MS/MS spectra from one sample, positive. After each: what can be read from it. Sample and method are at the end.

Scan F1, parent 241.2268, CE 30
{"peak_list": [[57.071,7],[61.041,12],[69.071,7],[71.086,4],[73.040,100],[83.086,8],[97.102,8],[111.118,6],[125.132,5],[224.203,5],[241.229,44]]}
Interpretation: Likely formula C14H28N2O ([M+H]+, ion C14H29N2O+). RT 761 s.
Assigned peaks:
- 57.071 C4H9+
- 69.071 C5H9+
- 71.086 C5H11+
- 73.040 C2H5N2O+
- 83.086 C6H11+
- 97.102 C7H13+
- 111.118 C8H15+
- 125.132 C9H17+
- 224.203 C14H26NO+ (NH3 lost)
- 241.229 C14H29N2O+ (precursor)
Ranked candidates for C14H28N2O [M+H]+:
- 4-undecylimidazolidin-2-one, CCCCCCCCCCCC1CNC(=O)N1, p=0.08
- 5,5-dipentyl-1,3-diazinan-2-one, CCCCCC1(CCCCC)CNC(=O)NC1, p=0.07
- 4,5,6-tri(propan-2-yl)-1,3-diazepan-2-one, CC(C)C1CNC(=O)NC(C(C)C)C1C(C)C, p=0.04
- CCCCCC1(CCCCC)CCNC(=O)N1 (in silico), p=0.03
- not listed, p=0.78

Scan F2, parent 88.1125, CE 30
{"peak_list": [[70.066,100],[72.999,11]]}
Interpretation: No annotation. RT 766 s.

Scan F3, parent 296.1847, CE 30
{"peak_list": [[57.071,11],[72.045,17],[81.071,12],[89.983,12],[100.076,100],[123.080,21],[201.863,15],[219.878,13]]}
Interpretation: The ion is C16H26NO4+. RT 757 s.
Assigned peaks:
- 57.071 C4H9+
- 81.071 C6H9+
- 123.080 C8H11O+

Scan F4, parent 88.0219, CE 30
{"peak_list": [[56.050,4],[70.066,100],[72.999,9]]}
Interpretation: No annotation. RT 751 s.

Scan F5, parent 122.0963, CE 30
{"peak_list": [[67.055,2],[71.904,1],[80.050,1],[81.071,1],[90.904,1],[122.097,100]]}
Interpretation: The ion is C8H12N+. RT 757 s.
Assigned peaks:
- 67.055 C5H7+ (C3H5N lost)
- 80.050 C5H6N+ (C3H6 lost)
- 81.071 C6H9+ (C2H3N lost)
- 122.097 C8H12N+ (precursor)

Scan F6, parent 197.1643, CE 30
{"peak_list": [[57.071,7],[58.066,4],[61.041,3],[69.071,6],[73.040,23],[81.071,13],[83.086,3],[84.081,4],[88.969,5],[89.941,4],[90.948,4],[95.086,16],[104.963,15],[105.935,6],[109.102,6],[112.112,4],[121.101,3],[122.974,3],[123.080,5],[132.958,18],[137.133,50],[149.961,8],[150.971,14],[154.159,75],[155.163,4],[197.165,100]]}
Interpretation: Likely formula C11H20N2O ([M+H]+, ion C11H21N2O+). RT 761 s.
Assigned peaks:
- 57.071 C4H9+
- 58.066 C3H8N+
- 69.071 C5H9+
- 73.040 C2H5N2O+
- 81.071 C6H9+
- 83.086 C6H11+
- 84.081 C5H10N+
- 95.086 C7H11+
- 109.102 C8H13+ (C3H8N2O lost)
- 112.112 C7H14N+ (C4H7NO lost)
- 121.101 C9H13+ (C2H8N2O lost)
- 123.080 C8H11O+ (C3H10N2 lost)
- 137.133 C10H17+ (CH4N2O lost)
- 154.159 C10H20N+ (HNCO lost)
- 197.165 C11H21N2O+ (precursor)

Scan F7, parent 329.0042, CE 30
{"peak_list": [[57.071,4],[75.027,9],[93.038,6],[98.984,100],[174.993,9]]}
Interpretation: No annotation. RT 753 s.

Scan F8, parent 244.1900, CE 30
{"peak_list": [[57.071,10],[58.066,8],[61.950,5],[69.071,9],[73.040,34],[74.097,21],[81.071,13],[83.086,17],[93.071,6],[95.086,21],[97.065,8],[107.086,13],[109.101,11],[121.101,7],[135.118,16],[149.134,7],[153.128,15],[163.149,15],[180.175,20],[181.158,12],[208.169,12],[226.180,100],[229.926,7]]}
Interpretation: The ion is C13H26NO3+. RT 756 s.
Assigned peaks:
- 57.071 C4H9+
- 58.066 C3H8N+
- 69.071 C5H9+
- 74.097 C4H12N+
- 81.071 C6H9+
- 83.086 C6H11+
- 93.071 C7H9+
- 95.086 C7H11+
- 97.065 C6H9O+
- 107.086 C8H11+
- 109.101 C8H13+
- 121.101 C9H13+
- 135.118 C10H15+
- 149.134 C11H17+ (C2H9NO3 lost)
- 153.128 C10H17O+ (C3H9NO2 lost)
- 163.149 C12H19+ (CH7NO3 lost)
- 180.175 C12H22N+ (CH2O2 + H2O lost)
- 181.158 C12H21O+ (CH5NO2 lost)
- 226.180 C13H24NO2+ (H2O lost)

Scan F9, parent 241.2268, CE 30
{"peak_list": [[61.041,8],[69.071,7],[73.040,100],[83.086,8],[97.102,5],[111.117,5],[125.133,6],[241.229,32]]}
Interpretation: Likely formula C14H28N2O ([M+H]+, ion C14H29N2O+). RT 750 s.
Assigned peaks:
- 69.071 C5H9+
- 73.040 C2H5N2O+
- 83.086 C6H11+
- 97.102 C7H13+
- 111.117 C8H15+
- 125.133 C9H17+
- 241.229 C14H29N2O+ (precursor)
Ranked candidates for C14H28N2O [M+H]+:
- 4-undecylimidazolidin-2-one, CCCCCCCCCCCC1CNC(=O)N1, p=0.08
- 5,5-dipentyl-1,3-diazinan-2-one, CCCCCC1(CCCCC)CNC(=O)NC1, p=0.07
- 4,5,6-tri(propan-2-yl)-1,3-diazepan-2-one, CC(C)C1CNC(=O)NC(C(C)C)C1C(C)C, p=0.04
- CCCCCC1(CCCCC)CCNC(=O)N1 (in silico), p=0.03
- not listed, p=0.78

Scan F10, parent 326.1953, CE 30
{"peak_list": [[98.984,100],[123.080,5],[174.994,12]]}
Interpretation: No confident match or formula. RT 765 s.

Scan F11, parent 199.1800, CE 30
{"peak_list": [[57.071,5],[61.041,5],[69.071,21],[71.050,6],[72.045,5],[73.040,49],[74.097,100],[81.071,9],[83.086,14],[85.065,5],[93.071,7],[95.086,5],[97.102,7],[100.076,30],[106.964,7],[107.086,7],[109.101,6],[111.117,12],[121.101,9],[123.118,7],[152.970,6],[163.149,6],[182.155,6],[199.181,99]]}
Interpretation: Likely formula C11H22N2O ([M+H]+, ion C11H23N2O+). RT 758 s.
Assigned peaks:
- 57.071 C4H9+
- 69.071 C5H9+
- 71.050 C4H7O+
- 72.045 C3H6NO+
- 73.040 C2H5N2O+
- 74.097 C4H12N+
- 81.071 C6H9+
- 83.086 C6H11+
- 85.065 C5H9O+
- 93.071 C7H9+
- 95.086 C7H11+
- 97.102 C7H13+
- 100.076 C5H10NO+ (C6H13N lost)
- 107.086 C8H11+ (C3H12N2O lost)
- 109.101 C8H13+ (C3H10N2O lost)
- 111.117 C8H15+ (C3H8N2O lost)
- 121.101 C9H13+ (C2H10N2O lost)
- 123.118 C9H15+ (C2H8N2O lost)
- 182.155 C11H20NO+ (NH3 lost)
- 199.181 C11H23N2O+ (precursor)
Ranked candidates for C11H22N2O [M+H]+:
- 3-cyclohexyl-1,1-diethylurea, CCN(CC)C(=O)NC1CCCCC1, p=0.10
- not listed, p=0.90

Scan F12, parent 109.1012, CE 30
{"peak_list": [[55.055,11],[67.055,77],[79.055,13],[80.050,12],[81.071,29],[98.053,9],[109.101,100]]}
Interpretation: The ion is C8H13+. RT 757 s.
Assigned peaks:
- 55.055 C4H7+ (C4H6 lost)
- 67.055 C5H7+ (C3H6 lost)
- 79.055 C6H7+ (C2H6 lost)
- 81.071 C6H9+ (C2H4 lost)
- 109.101 C8H13+ (precursor)

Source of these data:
Sample origin: Homo sapiens
Mass spectrometer: Agilent 6545 QTOF
Extract: 80% methanol
Strain: MDA-MB-231
Genotype: KDM2B knockdown (shKDM2B)
Material: breast cancer cells
This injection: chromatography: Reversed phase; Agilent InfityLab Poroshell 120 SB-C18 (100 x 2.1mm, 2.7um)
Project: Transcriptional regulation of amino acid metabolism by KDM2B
